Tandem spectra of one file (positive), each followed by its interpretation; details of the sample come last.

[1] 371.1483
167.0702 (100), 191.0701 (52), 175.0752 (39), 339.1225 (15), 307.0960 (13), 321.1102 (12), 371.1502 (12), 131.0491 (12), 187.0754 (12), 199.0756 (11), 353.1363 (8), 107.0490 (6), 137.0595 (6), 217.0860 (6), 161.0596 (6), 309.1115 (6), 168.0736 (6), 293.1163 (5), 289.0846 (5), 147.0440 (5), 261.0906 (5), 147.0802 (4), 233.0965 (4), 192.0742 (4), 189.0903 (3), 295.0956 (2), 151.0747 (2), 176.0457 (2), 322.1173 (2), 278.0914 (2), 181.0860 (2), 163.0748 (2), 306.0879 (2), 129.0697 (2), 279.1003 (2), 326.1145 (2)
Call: Tentative composition C21H23O6+. tR 3.6 min.
Peak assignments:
- 107.0490: C7H7O+
- 131.0491: C9H7O+
- 137.0595: C8H9O2+
- 147.0440: C9H7O2+
- 147.0802: C10H11O+
- 161.0596: C10H9O2+
- 167.0702: C9H11O3+
- 175.0752: C11H11O2+ (C10H12O4 lost)
- 187.0754: C12H11O2+ (C9H12O4 lost)
- 191.0701: C11H11O3+ (C10H12O3 lost)
- 199.0756: C13H11O2+ (C8H12O4 lost)
- 217.0860: C13H13O3+ (C8H10O3 lost)
- 233.0965: C17H13O+ (C4H10O5 lost)
- 261.0906: C18H13O2+ (C3H10O4 lost)
- 293.1163: C19H17O3+ (C2H6O3 lost)
- 307.0960: C19H15O4+ (C2H8O2 lost)
- 309.1115: C19H17O4+ (C2H6O2 lost)
- 339.1225: C20H19O5+ (CH4O lost)
- 371.1502: C21H23O6+ precursor

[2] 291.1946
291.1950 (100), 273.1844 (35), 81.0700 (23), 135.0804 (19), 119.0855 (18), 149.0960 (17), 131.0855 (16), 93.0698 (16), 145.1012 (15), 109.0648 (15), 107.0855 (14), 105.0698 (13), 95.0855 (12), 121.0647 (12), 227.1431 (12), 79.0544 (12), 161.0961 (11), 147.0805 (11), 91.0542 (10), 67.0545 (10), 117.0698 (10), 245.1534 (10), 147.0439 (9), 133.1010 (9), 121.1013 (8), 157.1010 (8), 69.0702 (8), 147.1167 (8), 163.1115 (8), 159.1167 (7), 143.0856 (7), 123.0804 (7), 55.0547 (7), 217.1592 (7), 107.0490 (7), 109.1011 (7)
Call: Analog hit: FA 18:2;O3 | [M+H-2H2O]+ | delta -2.0157 | -H2. (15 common, 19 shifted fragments) Ion formula C18H27O3+. Treat the relationship as a lead only. tR 3.6 min.
Peak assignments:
- 55.0547: C4H7+
- 67.0545: C5H7+
- 69.0702: C5H9+
- 79.0544: C6H7+
- 81.0700: C6H9+
- 91.0542: C7H7+
- 93.0698: C7H9+ (C11H18O3 lost)
- 95.0855: C7H11+ (C11H16O3 lost)
- 105.0698: C8H9+ (C10H18O3 lost)
- 107.0490: C7H7O+ (C11H20O2 lost)
- 107.0855: C8H11+ (C10H16O3 lost)
- 109.0648: C7H9O+ (C11H18O2 lost)
- 109.1011: C8H13+ (C10H14O3 lost)
- 117.0698: C9H9+ (C9H18O3 lost)
- 119.0855: C9H11+ (C9H16O3 lost)
- 121.0647: C8H9O+ (C10H18O2 lost)
- 121.1013: C9H13+ (C9H14O3 lost)
- 123.0804: C8H11O+ (C10H16O2 lost)
- 131.0855: C10H11+ (C8H16O3 lost)
- 133.1010: C10H13+ (C8H14O3 lost)
- 135.0804: C9H11O+ (C9H16O2 lost)
- 143.0856: C11H11+ (C7H16O3 lost)
- 145.1012: C11H13+ (C7H14O3 lost)
- 147.0805: C10H11O+ (C8H16O2 lost)
- 147.1167: C11H15+ (C7H12O3 lost)
- 149.0960: C10H13O+ (C8H14O2 lost)
- 157.1010: C12H13+ (C6H14O3 lost)
- 159.1167: C12H15+ (C6H12O3 lost)
- 161.0961: C11H13O+ (C7H14O2 lost)
- 163.1115: C11H15O+ (C7H12O2 lost)
- 273.1844: C18H25O2+ (H2O lost)
- 291.1950: C18H27O3+ precursor

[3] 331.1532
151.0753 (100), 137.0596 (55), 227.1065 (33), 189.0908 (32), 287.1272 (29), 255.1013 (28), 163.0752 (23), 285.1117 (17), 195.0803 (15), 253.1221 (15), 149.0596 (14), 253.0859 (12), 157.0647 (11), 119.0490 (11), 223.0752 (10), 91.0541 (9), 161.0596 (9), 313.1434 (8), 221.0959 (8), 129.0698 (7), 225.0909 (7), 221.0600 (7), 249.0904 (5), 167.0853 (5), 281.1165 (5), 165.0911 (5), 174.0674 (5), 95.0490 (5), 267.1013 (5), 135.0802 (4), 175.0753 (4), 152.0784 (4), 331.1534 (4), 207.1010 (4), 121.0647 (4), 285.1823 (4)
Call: The ion is C19H23O5+. tR 3.6 min.
Peak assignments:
- 91.0541: C7H7+
- 95.0490: C6H7O+
- 119.0490: C8H7O+
- 129.0698: C10H9+
- 135.0802: C9H11O+ (C10H12O4 lost)
- 137.0596: C8H9O2+ (C11H14O3 lost)
- 149.0596: C9H9O2+ (C10H14O3 lost)
- 151.0753: C9H11O2+ (C10H12O3 lost)
- 157.0647: C11H9O+ (C8H14O4 lost)
- 161.0596: C10H9O2+ (C9H14O3 lost)
- 163.0752: C10H11O2+ (C9H12O3 lost)
- 165.0911: C10H13O2+ (C9H10O3 lost)
- 167.0853: C13H11+ (C6H12O5 lost)
- 175.0753: C11H11O2+ (C8H12O3 lost)
- 189.0908: C12H13O2+ (C7H10O3 lost)
- 195.0803: C14H11O+ (C5H12O4 lost)
- 221.0959: C16H13O+ (C3H10O4 lost)
- 225.0909: C15H13O2+ (C4H10O3 lost)
- 227.1065: C15H15O2+ (C4H8O3 lost)
- 249.0904: C17H13O2+ (C2H10O3 lost)
- 253.0859: C16H13O3+ (C3H10O2 lost)
- 253.1221: C17H17O2+ (C2H6O3 lost)
- 255.1013: C16H15O3+ (C3H8O2 lost)
- 267.1013: C17H15O3+ (C2H8O2 lost)
- 281.1165: C18H17O3+ (CH6O2 lost)
- 285.1117: C17H17O4+ (C2H6O lost)
- 287.1272: C17H19O4+ (C2H4O lost)
- 313.1434: C19H21O4+ (H2O lost)
- 331.1534: C19H23O5+ precursor

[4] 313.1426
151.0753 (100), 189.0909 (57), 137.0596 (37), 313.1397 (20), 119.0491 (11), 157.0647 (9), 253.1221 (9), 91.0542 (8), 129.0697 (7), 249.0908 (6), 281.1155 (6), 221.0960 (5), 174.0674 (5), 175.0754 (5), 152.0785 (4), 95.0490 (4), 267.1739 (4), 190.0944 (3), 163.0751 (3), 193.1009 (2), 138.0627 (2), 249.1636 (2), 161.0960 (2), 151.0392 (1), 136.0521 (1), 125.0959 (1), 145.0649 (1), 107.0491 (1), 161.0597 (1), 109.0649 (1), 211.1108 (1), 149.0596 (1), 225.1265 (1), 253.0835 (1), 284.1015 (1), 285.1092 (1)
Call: Level 3: related to the [M+H-H2O]+ ion of 1-(4-hydroxy-3-methoxyphenyl)-6-methoxy-2,3-dimethyl-3,4-dihydro-1H-naphthalene-2,7-diol, COc1cc(C2c3cc(O)c(OC)cc3CC(C)C2(C)O)ccc1O, with -CH2 (-14.0157 Da). 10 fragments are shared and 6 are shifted. Ion formula C19H21O4+. The link is tentative. tR 3.6 min.
Peak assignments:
- 91.0542: C7H7+
- 107.0491: C7H7O+
- 119.0491: C8H7O+ (C11H14O3 lost)
- 129.0697: C10H9+ (C9H12O4 lost)
- 137.0596: C8H9O2+ (C11H12O2 lost)
- 145.0649: C10H9O+ (C9H12O3 lost)
- 151.0753: C9H11O2+ (C10H10O2 lost)
- 157.0647: C11H9O+ (C8H12O3 lost)
- 175.0754: C11H11O2+ (C8H10O2 lost)
- 189.0909: C12H13O2+ (C7H8O2 lost)
- 313.1397: C19H21O4+ precursor

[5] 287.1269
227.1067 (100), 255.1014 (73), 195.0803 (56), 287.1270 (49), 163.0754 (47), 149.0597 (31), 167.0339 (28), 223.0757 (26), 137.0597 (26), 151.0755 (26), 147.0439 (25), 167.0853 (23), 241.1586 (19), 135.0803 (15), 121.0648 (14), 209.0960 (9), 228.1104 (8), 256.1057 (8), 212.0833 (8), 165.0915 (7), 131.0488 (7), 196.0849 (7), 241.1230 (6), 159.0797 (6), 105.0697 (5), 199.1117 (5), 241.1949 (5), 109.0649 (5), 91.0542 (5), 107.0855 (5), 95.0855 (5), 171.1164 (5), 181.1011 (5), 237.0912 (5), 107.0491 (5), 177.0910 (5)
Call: The ion is C17H19O4+. tR 3.6 min.
Peak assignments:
- 91.0542: C7H7+ (C10H12O4 lost)
- 95.0855: C7H11+ (C10H8O4 lost)
- 105.0697: C8H9+ (C9H10O4 lost)
- 107.0491: C7H7O+ (C10H12O3 lost)
- 107.0855: C8H11+ (C9H8O4 lost)
- 109.0649: C7H9O+ (C10H10O3 lost)
- 121.0648: C8H9O+ (C9H10O3 lost)
- 131.0488: C9H7O+ (C8H12O3 lost)
- 135.0803: C9H11O+ (C8H8O3 lost)
- 137.0597: C8H9O2+ (C9H10O2 lost)
- 147.0439: C9H7O2+ (C8H12O2 lost)
- 149.0597: C9H9O2+ (C8H10O2 lost)
- 151.0755: C9H11O2+ (C8H8O2 lost)
- 159.0797: C11H11O+ (C6H8O3 lost)
- 163.0754: C10H11O2+ (C7H8O2 lost)
- 165.0915: C10H13O2+ (C7H6O2 lost)
- 167.0339: C8H7O4+ (C9H12 lost)
- 167.0853: C13H11+ (C4H8O4 lost)
- 171.1164: C13H15+ (C4H4O4 lost)
- 177.0910: C11H13O2+ (C6H6O2 lost)
- 181.1011: C14H13+ (C3H6O4 lost)
- 195.0803: C14H11O+ (C3H8O3 lost)
- 199.1117: C14H15O+ (C3H4O3 lost)
- 209.0960: C15H13O+ (C2H6O3 lost)
- 223.0757: C15H11O2+ (C2H8O2 lost)
- 227.1067: C15H15O2+ (C2H4O2 lost)
- 237.0912: C16H13O2+ (CH6O2 lost)
- 241.1230: C16H17O2+ (CH2O2 lost)
- 255.1014: C16H15O3+ (CH4O lost)
- 287.1270: C17H19O4+ precursor

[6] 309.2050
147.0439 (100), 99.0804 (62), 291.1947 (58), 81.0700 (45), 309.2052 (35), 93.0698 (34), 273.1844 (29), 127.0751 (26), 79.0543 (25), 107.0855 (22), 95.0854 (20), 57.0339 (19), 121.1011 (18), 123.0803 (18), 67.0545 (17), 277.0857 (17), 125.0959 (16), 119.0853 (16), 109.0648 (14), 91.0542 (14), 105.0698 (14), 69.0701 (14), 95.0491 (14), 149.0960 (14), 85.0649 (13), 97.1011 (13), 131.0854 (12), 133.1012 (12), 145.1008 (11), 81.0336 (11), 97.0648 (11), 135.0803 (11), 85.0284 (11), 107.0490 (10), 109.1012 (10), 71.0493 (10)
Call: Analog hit: FA 18:3;O2 | [M+H-H2O]+ | delta +15.9949 | +O. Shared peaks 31, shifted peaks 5. That gives C18H29O4+. The link is tentative. tR 3.6 min.
Peak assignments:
- 57.0339: C3H5O+
- 67.0545: C5H7+
- 69.0701: C5H9+
- 71.0493: C4H7O+
- 79.0543: C6H7+
- 81.0336: C5H5O+
- 81.0700: C6H9+
- 85.0284: C4H5O2+
- 85.0649: C5H9O+
- 91.0542: C7H7+
- 93.0698: C7H9+
- 95.0491: C6H7O+
- 95.0854: C7H11+
- 97.0648: C6H9O+
- 97.1011: C7H13+
- 99.0804: C6H11O+
- 105.0698: C8H9+
- 107.0490: C7H7O+
- 107.0855: C8H11+
- 109.0648: C7H9O+
- 109.1012: C8H13+
- 119.0853: C9H11+ (C9H18O4 lost)
- 121.1011: C9H13+ (C9H16O4 lost)
- 123.0803: C8H11O+ (C10H18O3 lost)
- 125.0959: C8H13O+ (C10H16O3 lost)
- 127.0751: C7H11O2+ (C11H18O2 lost)
- 131.0854: C10H11+ (C8H18O4 lost)
- 133.1012: C10H13+ (C8H16O4 lost)
- 135.0803: C9H11O+ (C9H18O3 lost)
- 145.1008: C11H13+ (C7H16O4 lost)
- 149.0960: C10H13O+ (C8H16O3 lost)
- 291.1947: C18H27O3+ (H2O lost)
- 309.2052: C18H29O4+ precursor

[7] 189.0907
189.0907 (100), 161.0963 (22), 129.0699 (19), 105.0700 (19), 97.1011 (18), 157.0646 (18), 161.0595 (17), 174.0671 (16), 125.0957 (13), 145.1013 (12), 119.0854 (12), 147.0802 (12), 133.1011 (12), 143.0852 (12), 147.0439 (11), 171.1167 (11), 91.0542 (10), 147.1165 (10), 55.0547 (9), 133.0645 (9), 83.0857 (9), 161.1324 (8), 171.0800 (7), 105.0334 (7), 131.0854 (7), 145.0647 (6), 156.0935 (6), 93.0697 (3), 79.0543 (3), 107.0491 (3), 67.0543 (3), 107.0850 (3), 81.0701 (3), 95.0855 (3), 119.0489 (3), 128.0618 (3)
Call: The ion is C12H13O2+. tR 3.6 min.
Peak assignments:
- 55.0547: C4H7+ (C8H6O2 lost)
- 67.0543: C5H7+ (C7H6O2 lost)
- 79.0543: C6H7+ (C6H6O2 lost)
- 81.0701: C6H9+ (C6H4O2 lost)
- 91.0542: C7H7+ (C5H6O2 lost)
- 93.0697: C7H9+ (C5H4O2 lost)
- 105.0334: C7H5O+ (C5H8O lost)
- 105.0700: C8H9+ (C4H4O2 lost)
- 107.0491: C7H7O+ (C5H6O lost)
- 107.0850: C8H11+ (C4H2O2 lost)
- 119.0489: C8H7O+ (C4H6O lost)
- 119.0854: C9H11+ (C3H2O2 lost)
- 128.0618: C10H8+•
- 129.0699: C10H9+ (C2H4O2 lost)
- 131.0854: C10H11+ (C2H2O2 lost)
- 133.0645: C9H9O+ (C3H4O lost)
- 133.1011: C10H13+ (C2O2 lost)
- 143.0852: C11H11+ (CH2O2 lost)
- 145.0647: C10H9O+ (C2H4O lost)
- 145.1013: C11H13+ (CO2 lost)
- 147.0439: C9H7O2+ (C3H6 lost)
- 147.0802: C10H11O+ (C2H2O lost)
- 157.0646: C11H9O+ (CH4O lost)
- 161.0595: C10H9O2+ (C2H4 lost)
- 161.0963: C11H13O+ (CO lost)
- 171.0800: C12H11O+ (H2O lost)
- 174.0671: C11H10O2+•
- 189.0907: C12H13O2+ precursor

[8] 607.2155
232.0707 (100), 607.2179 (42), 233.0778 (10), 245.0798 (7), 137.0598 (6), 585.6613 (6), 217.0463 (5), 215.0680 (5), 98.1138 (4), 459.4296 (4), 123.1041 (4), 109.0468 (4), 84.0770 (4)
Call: No confident match or formula. tR 3.6 min.

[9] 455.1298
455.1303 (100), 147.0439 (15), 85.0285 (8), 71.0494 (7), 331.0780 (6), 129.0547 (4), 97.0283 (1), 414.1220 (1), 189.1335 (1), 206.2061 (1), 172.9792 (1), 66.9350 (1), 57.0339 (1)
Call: Ion C22H24NaO9+, likely [M+Na]+ of C22H24O9; structure open. tR 3.6 min.
Peak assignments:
- 57.0339: C3H5O+
- 71.0494: C4H7O+
- 85.0285: C4H5O2+
- 97.0283: C5H5O2+
- 129.0547: C6H9O3+
- 147.0439: C9H7O2+
- 331.0780: C15H16NaO7+ (C7H8O2 lost)
- 455.1303: C22H24NaO9+ precursor

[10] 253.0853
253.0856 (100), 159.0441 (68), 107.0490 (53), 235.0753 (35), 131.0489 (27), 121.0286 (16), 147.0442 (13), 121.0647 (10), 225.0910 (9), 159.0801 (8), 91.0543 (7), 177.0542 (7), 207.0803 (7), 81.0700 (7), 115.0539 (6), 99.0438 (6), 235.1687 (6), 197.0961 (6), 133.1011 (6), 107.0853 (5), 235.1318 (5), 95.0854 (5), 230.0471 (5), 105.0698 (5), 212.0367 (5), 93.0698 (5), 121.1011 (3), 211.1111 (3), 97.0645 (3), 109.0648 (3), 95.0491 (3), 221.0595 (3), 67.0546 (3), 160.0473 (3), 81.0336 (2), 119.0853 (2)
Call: The ion is C16H13O3+. tR 3.6 min.
Peak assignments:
- 91.0543: C7H7+ (C9H6O3 lost)
- 95.0491: C6H7O+ (C10H6O2 lost)
- 99.0438: C5H7O2+ (C11H6O lost)
- 105.0698: C8H9+ (C8H4O3 lost)
- 107.0490: C7H7O+ (C9H6O2 lost)
- 115.0539: C9H7+ (C7H6O3 lost)
- 121.0286: C7H5O2+ (C9H8O lost)
- 121.0647: C8H9O+ (C8H4O2 lost)
- 131.0489: C9H7O+ (C7H6O2 lost)
- 147.0442: C9H7O2+ (C7H6O lost)
- 159.0441: C10H7O2+ (C6H6O lost)
- 177.0542: C10H9O3+ (C6H4 lost)
- 197.0961: C14H13O+ (C2O2 lost)
- 207.0803: C15H11O+ (CH2O2 lost)
- 225.0910: C15H13O2+ (CO lost)
- 235.0753: C16H11O2+ (H2O lost)
- 253.0856: C16H13O3+ precursor

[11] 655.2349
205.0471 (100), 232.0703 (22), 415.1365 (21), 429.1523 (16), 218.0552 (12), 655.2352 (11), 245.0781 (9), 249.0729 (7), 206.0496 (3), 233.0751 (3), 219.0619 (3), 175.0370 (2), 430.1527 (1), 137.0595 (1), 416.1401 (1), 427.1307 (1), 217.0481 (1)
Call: Ion C32H40NaO13+, likely [M+Na]+ of C32H40O13; structure open. tR 3.6 min.
Structure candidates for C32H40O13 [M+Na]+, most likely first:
- COc1cc(C(O)C(CO)Oc2c(OC)cc(C(O)C(CO)Oc3c(OC)cc(C=CCO)cc3OC)cc2OC)ccc1O (in silico) 8%
- COc1cc(C(O)C(CO)Oc2c(OC)cc(C=CCO)cc2OC)ccc1OC(CO)C(O)c1cc(OC)c(O)c(OC)c1 (in silico) 3%
- something else 89%
Peak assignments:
- 205.0471: C9H10NaO4+
- 218.0552: C10H11NaO4+•
- 232.0703: C11H13NaO4+•
- 245.0781: C12H14NaO4+
- 249.0729: C11H14NaO5+
- 415.1365: C20H24NaO8+
- 429.1523: C21H26NaO8+
- 655.2352: C32H40NaO13+ precursor

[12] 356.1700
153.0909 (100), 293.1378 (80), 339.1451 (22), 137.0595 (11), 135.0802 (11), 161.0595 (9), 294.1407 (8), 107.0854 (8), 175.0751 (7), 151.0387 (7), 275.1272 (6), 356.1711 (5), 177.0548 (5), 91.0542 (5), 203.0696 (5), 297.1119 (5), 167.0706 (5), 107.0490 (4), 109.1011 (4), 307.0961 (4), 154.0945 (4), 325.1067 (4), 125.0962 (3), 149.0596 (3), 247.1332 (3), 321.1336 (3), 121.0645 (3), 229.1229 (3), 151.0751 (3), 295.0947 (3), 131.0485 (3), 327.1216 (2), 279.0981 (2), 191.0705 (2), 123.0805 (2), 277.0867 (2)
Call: Ion C17H26NO7+, likely [M+NH4]+ of C17H22O7; structure open. tR 3.6 min.
Peak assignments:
- 91.0542: C7H7+
- 107.0854: C8H11+
- 135.0802: C9H11O+
- 137.0595: C8H9O2+
- 151.0387: C8H7O3+
- 153.0909: C9H13O2+
- 161.0595: C10H9O2+ (C7H17NO5 lost)
- 167.0706: C9H11O3+ (C8H15NO4 lost)
- 175.0751: C11H11O2+ (C6H15NO5 lost)
- 177.0548: C10H9O3+ (C7H17NO4 lost)
- 275.1272: C16H19O4+ (CH7NO3 lost)
- 293.1378: C16H21O5+ (CH5NO2 lost)
- 356.1711: C17H26NO7+ precursor

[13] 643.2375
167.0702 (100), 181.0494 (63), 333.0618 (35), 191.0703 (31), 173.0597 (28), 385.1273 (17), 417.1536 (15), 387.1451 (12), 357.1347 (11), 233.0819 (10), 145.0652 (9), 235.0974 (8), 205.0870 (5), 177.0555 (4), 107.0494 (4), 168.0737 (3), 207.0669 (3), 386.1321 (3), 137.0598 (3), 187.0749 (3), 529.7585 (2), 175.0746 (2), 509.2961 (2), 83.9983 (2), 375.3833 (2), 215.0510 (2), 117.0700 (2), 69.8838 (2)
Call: The ion is C33H39O13+. Likely class: Furanoid lignans. tR 3.6 min.
Peak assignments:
- 145.0652: C10H9O+
- 167.0702: C9H11O3+
- 173.0597: C11H9O2+
- 181.0494: C9H9O4+
- 191.0703: C11H11O3+
- 385.1273: C21H21O7+
- 417.1536: C22H25O8+

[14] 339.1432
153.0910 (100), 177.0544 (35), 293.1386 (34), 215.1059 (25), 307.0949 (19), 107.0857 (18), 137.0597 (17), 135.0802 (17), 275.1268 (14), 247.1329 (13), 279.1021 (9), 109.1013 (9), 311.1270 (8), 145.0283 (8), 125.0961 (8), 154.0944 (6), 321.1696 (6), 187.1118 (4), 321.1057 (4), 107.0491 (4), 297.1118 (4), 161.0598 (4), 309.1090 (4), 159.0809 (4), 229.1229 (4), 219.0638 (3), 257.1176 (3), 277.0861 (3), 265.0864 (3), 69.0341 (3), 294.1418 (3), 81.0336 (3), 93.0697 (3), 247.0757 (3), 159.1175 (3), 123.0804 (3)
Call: The ion is C17H23O7+. tR 3.6 min.
Peak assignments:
- 107.0491: C7H7O+
- 107.0857: C8H11+
- 109.1013: C8H13+
- 125.0961: C8H13O+
- 135.0802: C9H11O+
- 137.0597: C8H9O2+
- 145.0283: C9H5O2+ (C8H18O5 lost)
- 153.0910: C9H13O2+ (C8H10O5 lost)
- 161.0598: C10H9O2+ (C7H14O5 lost)
- 177.0544: C10H9O3+ (C7H14O4 lost)
- 187.1118: C13H15O+ (C4H8O6 lost)
- 215.1059: C14H15O2+ (C3H8O5 lost)
- 247.1329: C15H19O3+ (C2H4O4 lost)
- 275.1268: C16H19O4+ (CH2O2 + H2O lost)
- 293.1386: C16H21O5+ (CH2O2 lost)

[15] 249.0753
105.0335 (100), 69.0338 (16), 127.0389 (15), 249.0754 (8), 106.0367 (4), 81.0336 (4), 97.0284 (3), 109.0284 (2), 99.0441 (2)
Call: The ion is C13H13O5+. tR 3.6 min.
Structure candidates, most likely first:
- O=C(OC1C2OCC(O2)C2OC21)c1ccccc1 as [M+H]+ 8%
- O=C(OC1COC2C(=O)COC12)c1ccccc1 as [M+H]+ 8%
- O=C(OC1C(O)C2COC(O2)C1O)c1ccccc1 as [M+H-H2O]+ 5%
- O=C(OC1C2COC(O2)C2OC12)c1ccccc1 as [M+H]+ (in silico) 3%
- something else 76%
Peak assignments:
- 69.0338: C4H5O+ (C9H8O4 lost)
- 105.0335: C7H5O+ (C6H8O4 lost)
- 127.0389: C6H7O3+ (C7H6O2 lost)
- 249.0754: C13H13O5+ precursor

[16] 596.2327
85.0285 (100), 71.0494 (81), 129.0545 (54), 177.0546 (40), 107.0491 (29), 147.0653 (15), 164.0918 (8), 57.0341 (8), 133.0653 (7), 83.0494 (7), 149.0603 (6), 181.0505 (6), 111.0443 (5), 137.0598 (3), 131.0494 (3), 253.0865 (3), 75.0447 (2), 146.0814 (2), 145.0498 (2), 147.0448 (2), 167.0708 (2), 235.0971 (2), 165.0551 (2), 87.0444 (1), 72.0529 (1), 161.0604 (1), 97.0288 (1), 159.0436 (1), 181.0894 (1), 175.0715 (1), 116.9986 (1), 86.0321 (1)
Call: Ion C28H38NO13+, likely [M+NH4]+ of C28H34O13; structure open. tR 3.6 min.
Structure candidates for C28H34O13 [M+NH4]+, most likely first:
- COc1ccc(C2=COc3ccc(OC4OC(COC5OC(C)C(O)C(O)C5O)C(O)C(O)C4O)cc3C2O)cc1 8%
- CC1OC(OCC2OC(Oc3ccc(COC(=O)C=Cc4ccc(O)cc4)cc3)C(O)C(O)C2O)C(O)C(O)C1O (in silico) 3%
- something else 89%
Peak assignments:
- 57.0341: C3H5O+
- 71.0494: C4H7O+
- 83.0494: C5H7O+
- 85.0285: C4H5O2+
- 107.0491: C7H7O+
- 111.0443: C6H7O2+
- 129.0545: C6H9O3+
- 133.0653: C9H9O+
- 147.0653: C6H11O4+
- 149.0603: C9H9O2+
- 164.0918: C6H14NO4+
- 177.0546: C10H9O3+

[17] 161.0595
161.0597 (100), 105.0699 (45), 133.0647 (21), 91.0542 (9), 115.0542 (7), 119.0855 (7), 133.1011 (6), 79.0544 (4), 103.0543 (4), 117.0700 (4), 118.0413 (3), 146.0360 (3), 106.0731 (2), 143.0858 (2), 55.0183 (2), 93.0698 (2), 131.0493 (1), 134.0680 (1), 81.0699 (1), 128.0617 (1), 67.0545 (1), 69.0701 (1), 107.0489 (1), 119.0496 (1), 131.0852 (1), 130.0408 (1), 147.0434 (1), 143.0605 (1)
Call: The ion is C10H9O2+. tR 3.7 min.
Peak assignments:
- 79.0544: C6H7+ (C4H2O2 lost)
- 91.0542: C7H7+ (C3H2O2 lost)
- 103.0543: C8H7+ (C2H2O2 lost)
- 105.0699: C8H9+ (C2O2 lost)
- 115.0542: C9H7+ (CH2O2 lost)
- 117.0700: C9H9+ (CO2 lost)
- 133.0647: C9H9O+ (CO lost)
- 161.0597: C10H9O2+ precursor

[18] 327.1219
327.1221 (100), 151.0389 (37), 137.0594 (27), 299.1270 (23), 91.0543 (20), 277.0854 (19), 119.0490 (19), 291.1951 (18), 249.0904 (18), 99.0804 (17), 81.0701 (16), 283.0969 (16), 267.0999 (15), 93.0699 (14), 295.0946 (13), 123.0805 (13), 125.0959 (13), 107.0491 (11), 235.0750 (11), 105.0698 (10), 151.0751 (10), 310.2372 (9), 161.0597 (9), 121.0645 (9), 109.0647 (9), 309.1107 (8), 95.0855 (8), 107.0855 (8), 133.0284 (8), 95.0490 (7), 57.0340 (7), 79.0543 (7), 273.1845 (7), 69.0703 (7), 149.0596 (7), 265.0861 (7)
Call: The ion is C19H19O5+. tR 3.7 min.
Peak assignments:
- 57.0340: C3H5O+
- 69.0703: C5H9+
- 79.0543: C6H7+
- 81.0701: C6H9+
- 91.0543: C7H7+
- 93.0699: C7H9+
- 95.0490: C6H7O+
- 95.0855: C7H11+
- 99.0804: C6H11O+
- 105.0698: C8H9+
- 107.0491: C7H7O+
- 107.0855: C8H11+
- 109.0647: C7H9O+
- 119.0490: C8H7O+
- 121.0645: C8H9O+
- 123.0805: C8H11O+
- 125.0959: C8H13O+
- 133.0284: C8H5O2+ (C11H14O3 lost)
- 137.0594: C8H9O2+ (C11H10O3 lost)
- 149.0596: C9H9O2+ (C10H10O3 lost)
- 151.0389: C8H7O3+ (C11H12O2 lost)
- 151.0751: C9H11O2+ (C10H8O3 lost)
- 161.0597: C10H9O2+ (C9H10O3 lost)
- 235.0750: C16H11O2+ (C3H8O3 lost)
- 249.0904: C17H13O2+ (C2H6O3 lost)
- 265.0861: C17H13O3+ (C2H6O2 lost)
- 277.0854: C18H13O3+ (CH6O2 lost)
- 283.0969: C17H15O4+ (C2H4O lost)
- 299.1270: C18H19O4+ (CO lost)
- 327.1221: C19H19O5+ precursor

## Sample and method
MS platform: Q Exactive
Preparation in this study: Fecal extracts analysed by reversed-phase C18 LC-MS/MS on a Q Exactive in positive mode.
Run details: run type: medium control
Dataset: ONR Primary - Rat - fecal
Repository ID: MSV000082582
